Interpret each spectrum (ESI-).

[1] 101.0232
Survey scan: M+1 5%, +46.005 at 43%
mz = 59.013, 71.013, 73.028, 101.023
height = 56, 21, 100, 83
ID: The ion is C4H5O3-. (p = 0.91). Retention 10.1 min. Collision energy 30.
Peak assignments: m/z 59.013 C2H3O2- (loss of C2H2O); m/z 71.013 C3H3O2- (loss of CH2O); m/z 73.028 C3H5O2- (loss of CO); m/z 101.023 C4H5O3- precursor

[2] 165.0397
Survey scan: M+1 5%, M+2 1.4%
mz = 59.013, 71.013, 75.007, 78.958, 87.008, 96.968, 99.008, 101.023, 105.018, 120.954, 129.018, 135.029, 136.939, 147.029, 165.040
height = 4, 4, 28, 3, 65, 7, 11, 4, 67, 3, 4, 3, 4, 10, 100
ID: Tentative composition C5H9O6-. (p = 0.87). Retention 10.1 min. Collision energy 30.
Peak assignments: m/z 59.013 C2H3O2-; m/z 71.013 C3H3O2- (loss of C2H6O4); m/z 75.007 C2H3O3- (loss of C3H6O3); m/z 87.008 C3H3O3- (loss of C2H6O3); m/z 99.008 C4H3O3- (loss of CH6O3); m/z 101.023 C4H5O3- (loss of CH2O2 + H2O); m/z 105.018 C3H5O4- (loss of C2H4O2); m/z 129.018 C5H5O4- (loss of 2 H2O); m/z 135.029 C4H7O5- (loss of CH2O); m/z 147.029 C5H7O5- (loss of H2O); m/z 165.040 C5H9O6- precursor

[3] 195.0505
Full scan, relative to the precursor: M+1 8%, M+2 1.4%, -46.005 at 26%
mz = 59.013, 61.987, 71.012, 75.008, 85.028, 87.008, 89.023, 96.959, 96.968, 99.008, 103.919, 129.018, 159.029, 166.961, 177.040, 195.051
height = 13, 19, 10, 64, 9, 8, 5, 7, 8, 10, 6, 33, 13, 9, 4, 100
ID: The ion is C6H11O7-. Likely class: Organooxygen compounds. (p = 1.00). Retention 10.2 min. Collision energy 30.
Peak assignments: m/z 59.013 C2H3O2-; m/z 71.012 C3H3O2-; m/z 75.008 C2H3O3-; m/z 85.028 C4H5O2-; m/z 87.008 C3H3O3-; m/z 89.023 C3H5O3-; m/z 99.008 C4H3O3- (loss of C2H8O4); m/z 129.018 C5H5O4- (loss of CH6O3); m/z 159.029 C6H7O5- (loss of 2 H2O); m/z 177.040 C6H9O6- (loss of H2O); m/z 195.051 C6H11O7- precursor

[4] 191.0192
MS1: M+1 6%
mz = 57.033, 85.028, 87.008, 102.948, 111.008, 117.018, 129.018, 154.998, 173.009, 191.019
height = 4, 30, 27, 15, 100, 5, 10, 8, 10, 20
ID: Citric acid, C6H8O7, [M-H]-, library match (level 2). SMILES O=C(O)CC(O)(CC(=O)O)C(=O)O. Compound class: Organic acids and derivatives / Carboxylic acids and derivatives. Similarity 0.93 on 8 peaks. Retention 10.2 min. Collision energy 30.
Peak assignments: m/z 57.033 C3H5O-; m/z 85.028 C4H5O2-; m/z 87.008 C3H3O3-; m/z 111.008 C5H3O3- (loss of CH4O4); m/z 129.018 C5H5O4- (loss of CH2O3); m/z 173.009 C6H5O6- (loss of H2O); m/z 191.019 C6H7O7- precursor

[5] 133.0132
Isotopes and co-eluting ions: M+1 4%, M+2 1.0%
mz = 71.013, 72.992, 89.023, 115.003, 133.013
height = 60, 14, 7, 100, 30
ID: The ion is C4H5O5-. (p = 0.92). Retention 10.2 min. Collision energy 30.
Peak assignments: m/z 71.013 C3H3O2- (loss of CH2O3); m/z 72.992 C2HO3- (loss of C2H4O2); m/z 89.023 C3H5O3- (loss of CO2); m/z 115.003 C4H3O4- (loss of H2O); m/z 133.013 C4H5O5- precursor

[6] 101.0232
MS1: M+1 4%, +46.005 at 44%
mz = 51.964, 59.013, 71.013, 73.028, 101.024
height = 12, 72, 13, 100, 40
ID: The ion is C4H5O3-. (p = 0.91). Retention 10.2 min. Collision energy 30.
Peak assignments: m/z 59.013 C2H3O2- (loss of C2H2O); m/z 71.013 C3H3O2- (loss of CH2O); m/z 73.028 C3H5O2- (loss of CO); m/z 101.024 C4H5O3- precursor

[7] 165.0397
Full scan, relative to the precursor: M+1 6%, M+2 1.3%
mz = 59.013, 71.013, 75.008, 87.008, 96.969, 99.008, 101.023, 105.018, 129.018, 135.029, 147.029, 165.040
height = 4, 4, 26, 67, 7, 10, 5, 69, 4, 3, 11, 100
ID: The ion is C5H9O6-. Likely class: Organooxygen compounds. (p = 1.00). Retention 10.2 min. Collision energy 30.
Peak assignments: m/z 59.013 C2H3O2-; m/z 71.013 C3H3O2- (loss of C2H6O4); m/z 75.008 C2H3O3- (loss of C3H6O3); m/z 87.008 C3H3O3- (loss of C2H6O3); m/z 99.008 C4H3O3- (loss of CH6O3); m/z 101.023 C4H5O3- (loss of CH2O2 + H2O); m/z 105.018 C3H5O4- (loss of C2H4O2); m/z 129.018 C5H5O4- (loss of 2 H2O); m/z 135.029 C4H7O5- (loss of CH2O); m/z 147.029 C5H7O5- (loss of H2O); m/z 165.040 C5H9O6- precursor

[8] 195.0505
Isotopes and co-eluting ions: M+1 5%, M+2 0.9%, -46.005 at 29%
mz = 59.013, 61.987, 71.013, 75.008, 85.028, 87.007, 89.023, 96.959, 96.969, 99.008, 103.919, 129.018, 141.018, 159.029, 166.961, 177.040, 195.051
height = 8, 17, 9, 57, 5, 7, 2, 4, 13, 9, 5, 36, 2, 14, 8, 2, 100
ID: The ion is C6H11O7-. Likely class: Organooxygen compounds. (p = 1.00). Retention 10.2 min. Collision energy 30.
Peak assignments: m/z 59.013 C2H3O2-; m/z 71.013 C3H3O2-; m/z 75.008 C2H3O3-; m/z 85.028 C4H5O2-; m/z 87.007 C3H3O3-; m/z 89.023 C3H5O3-; m/z 99.008 C4H3O3- (loss of C2H8O4); m/z 129.018 C5H5O4- (loss of CH6O3); m/z 141.018 C6H5O4- (loss of 3 H2O); m/z 159.029 C6H7O5- (loss of 2 H2O); m/z 177.040 C6H9O6- (loss of H2O); m/z 195.051 C6H11O7- precursor

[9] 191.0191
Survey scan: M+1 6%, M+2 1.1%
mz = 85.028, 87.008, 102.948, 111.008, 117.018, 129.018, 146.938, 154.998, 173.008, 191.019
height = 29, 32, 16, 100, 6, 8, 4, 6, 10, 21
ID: Level 2: Citric acid | C6H8O7 | [M-H]- | O=C(O)CC(O)(CC(=O)O)C(=O)O. Belongs to Organic acids and derivatives / Carboxylic acids and derivatives. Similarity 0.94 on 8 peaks. Retention 10.2 min. Collision energy 30.
Peak assignments: m/z 85.028 C4H5O2-; m/z 87.008 C3H3O3-; m/z 111.008 C5H3O3- (loss of CH4O4); m/z 129.018 C5H5O4- (loss of CH2O3); m/z 173.008 C6H5O6- (loss of H2O); m/z 191.019 C6H7O7- precursor

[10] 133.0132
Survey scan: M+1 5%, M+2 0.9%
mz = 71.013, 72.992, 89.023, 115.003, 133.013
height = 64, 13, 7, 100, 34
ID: The ion is C4H5O5-. (p = 0.92). Retention 10.2 min. Collision energy 30.
Peak assignments: m/z 71.013 C3H3O2- (loss of CH2O3); m/z 72.992 C2HO3- (loss of C2H4O2); m/z 89.023 C3H5O3- (loss of CO2); m/z 115.003 C4H3O4- (loss of H2O); m/z 133.013 C4H5O5- precursor

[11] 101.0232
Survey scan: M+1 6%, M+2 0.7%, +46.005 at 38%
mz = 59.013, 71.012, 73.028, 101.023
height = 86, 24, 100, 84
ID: The ion is C4H5O3-. (p = 0.91). Retention 10.2 min. Collision energy 30.
Peak assignments: m/z 59.013 C2H3O2- (loss of C2H2O); m/z 71.012 C3H3O2- (loss of CH2O); m/z 73.028 C3H5O2- (loss of CO); m/z 101.023 C4H5O3- precursor

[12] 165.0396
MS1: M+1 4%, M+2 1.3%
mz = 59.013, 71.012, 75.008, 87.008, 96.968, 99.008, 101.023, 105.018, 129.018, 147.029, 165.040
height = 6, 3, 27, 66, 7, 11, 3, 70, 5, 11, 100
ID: The ion is C5H9O6-. Likely class: Organooxygen compounds. (p = 1.00). Retention 10.3 min. Collision energy 30.
Peak assignments: m/z 59.013 C2H3O2-; m/z 71.012 C3H3O2- (loss of C2H6O4); m/z 75.008 C2H3O3- (loss of C3H6O3); m/z 87.008 C3H3O3- (loss of C2H6O3); m/z 99.008 C4H3O3- (loss of CH6O3); m/z 101.023 C4H5O3- (loss of CH2O2 + H2O); m/z 105.018 C3H5O4- (loss of C2H4O2); m/z 129.018 C5H5O4- (loss of 2 H2O); m/z 147.029 C5H7O5- (loss of H2O); m/z 165.040 C5H9O6- precursor

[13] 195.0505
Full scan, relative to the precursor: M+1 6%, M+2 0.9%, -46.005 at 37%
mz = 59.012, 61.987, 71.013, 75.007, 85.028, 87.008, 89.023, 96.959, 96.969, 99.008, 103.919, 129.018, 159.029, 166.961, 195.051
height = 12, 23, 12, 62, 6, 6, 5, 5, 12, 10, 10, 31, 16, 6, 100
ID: The ion is C6H11O7-. Likely class: Organooxygen compounds. (p = 1.00). Retention 10.3 min. Collision energy 30.
Peak assignments: m/z 59.012 C2H3O2-; m/z 71.013 C3H3O2-; m/z 75.007 C2H3O3-; m/z 85.028 C4H5O2-; m/z 87.008 C3H3O3-; m/z 89.023 C3H5O3-; m/z 99.008 C4H3O3- (loss of C2H8O4); m/z 129.018 C5H5O4- (loss of CH6O3); m/z 159.029 C6H7O5- (loss of 2 H2O); m/z 195.051 C6H11O7- precursor

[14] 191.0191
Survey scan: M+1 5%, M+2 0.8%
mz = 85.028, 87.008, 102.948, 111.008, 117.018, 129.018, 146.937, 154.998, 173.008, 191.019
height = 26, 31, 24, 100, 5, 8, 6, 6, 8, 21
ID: [M-H]- of Citric acid (C6H8O7); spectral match. C(=O)(O)CC(O)(CC(=O)O)C(=O)O. Belongs to Carboxylic acids and derivatives. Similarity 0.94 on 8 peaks. Retention 10.3 min. Collision energy 30.
Peak assignments: m/z 85.028 C4H5O2-; m/z 87.008 C3H3O3-; m/z 111.008 C5H3O3- (loss of CH4O4); m/z 129.018 C5H5O4- (loss of CH2O3); m/z 173.008 C6H5O6- (loss of H2O); m/z 191.019 C6H7O7- precursor

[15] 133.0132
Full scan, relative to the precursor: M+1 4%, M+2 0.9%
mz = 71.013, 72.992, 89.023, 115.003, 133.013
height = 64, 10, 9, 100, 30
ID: The ion is C4H5O5-. (p = 0.92). Retention 10.3 min. Collision energy 30.
Peak assignments: m/z 71.013 C3H3O2- (loss of CH2O3); m/z 72.992 C2HO3- (loss of C2H4O2); m/z 89.023 C3H5O3- (loss of CO2); m/z 115.003 C4H3O4- (loss of H2O); m/z 133.013 C4H5O5- precursor

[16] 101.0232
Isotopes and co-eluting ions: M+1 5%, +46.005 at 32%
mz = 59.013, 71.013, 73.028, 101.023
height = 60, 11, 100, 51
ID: The ion is C4H5O3-. (p = 0.91). Retention 10.3 min. Collision energy 30.
Peak assignments: m/z 59.013 C2H3O2- (loss of C2H2O); m/z 71.013 C3H3O2- (loss of CH2O); m/z 73.028 C3H5O2- (loss of CO); m/z 101.023 C4H5O3- precursor

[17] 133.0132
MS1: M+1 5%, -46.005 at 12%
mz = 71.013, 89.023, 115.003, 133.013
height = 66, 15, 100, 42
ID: The ion is C4H5O5-. (p = 0.92). Retention 10.3 min. Collision energy 30.
Peak assignments: m/z 71.013 C3H3O2- (loss of CH2O3); m/z 89.023 C3H5O3- (loss of CO2); m/z 115.003 C4H3O4- (loss of H2O); m/z 133.013 C4H5O5- precursor

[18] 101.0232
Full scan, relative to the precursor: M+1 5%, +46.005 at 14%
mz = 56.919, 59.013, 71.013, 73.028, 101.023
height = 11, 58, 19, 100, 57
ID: The ion is C4H5O3-. (p = 0.91). Retention 10.4 min. Collision energy 30.
Peak assignments: m/z 59.013 C2H3O2- (loss of C2H2O); m/z 71.013 C3H3O2- (loss of CH2O); m/z 73.028 C3H5O2- (loss of CO); m/z 101.023 C4H5O3- precursor

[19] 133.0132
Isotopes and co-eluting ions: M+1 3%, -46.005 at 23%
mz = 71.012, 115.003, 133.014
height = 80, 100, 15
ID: The ion is C4H5O5-. (p = 0.92). Retention 10.4 min. Collision energy 30.
Peak assignments: m/z 71.012 C3H3O2- (loss of CH2O3); m/z 115.003 C4H3O4- (loss of H2O); m/z 133.014 C4H5O5- precursor

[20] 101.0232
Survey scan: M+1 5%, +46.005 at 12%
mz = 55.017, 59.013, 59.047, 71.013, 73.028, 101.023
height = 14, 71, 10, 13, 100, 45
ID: The ion is C4H5O3-. (p = 0.91). Retention 10.4 min. Collision energy 30.
Peak assignments: m/z 55.017 C3H3O- (loss of CH2O2); m/z 59.013 C2H3O2- (loss of C2H2O); m/z 71.013 C3H3O2- (loss of CH2O); m/z 73.028 C3H5O2- (loss of CO); m/z 101.023 C4H5O3- precursor

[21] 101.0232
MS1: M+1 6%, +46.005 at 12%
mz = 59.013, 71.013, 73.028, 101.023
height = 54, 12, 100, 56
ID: The ion is C4H5O3-. (p = 0.91). Retention 10.5 min. Collision energy 30.
Peak assignments: m/z 59.013 C2H3O2- (loss of C2H2O); m/z 71.013 C3H3O2- (loss of CH2O); m/z 73.028 C3H5O2- (loss of CO); m/z 101.023 C4H5O3- precursor

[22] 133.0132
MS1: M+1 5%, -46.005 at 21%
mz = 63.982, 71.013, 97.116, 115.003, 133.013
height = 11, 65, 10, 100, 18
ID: The ion is C4H5O5-. (p = 0.92). Retention 10.5 min. Collision energy 30.
Peak assignments: m/z 71.013 C3H3O2- (loss of CH2O3); m/z 115.003 C4H3O4- (loss of H2O); m/z 133.013 C4H5O5- precursor

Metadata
Source: Arabidopsis thaliana
Instrument: Thermo Q Exactive HF hybrid Orbitrap
Preparation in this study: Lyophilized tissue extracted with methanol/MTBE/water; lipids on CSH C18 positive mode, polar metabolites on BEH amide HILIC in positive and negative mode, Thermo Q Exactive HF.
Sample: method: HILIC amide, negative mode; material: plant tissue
Data set: Arabidopsis Nit1 knockout metabolomics
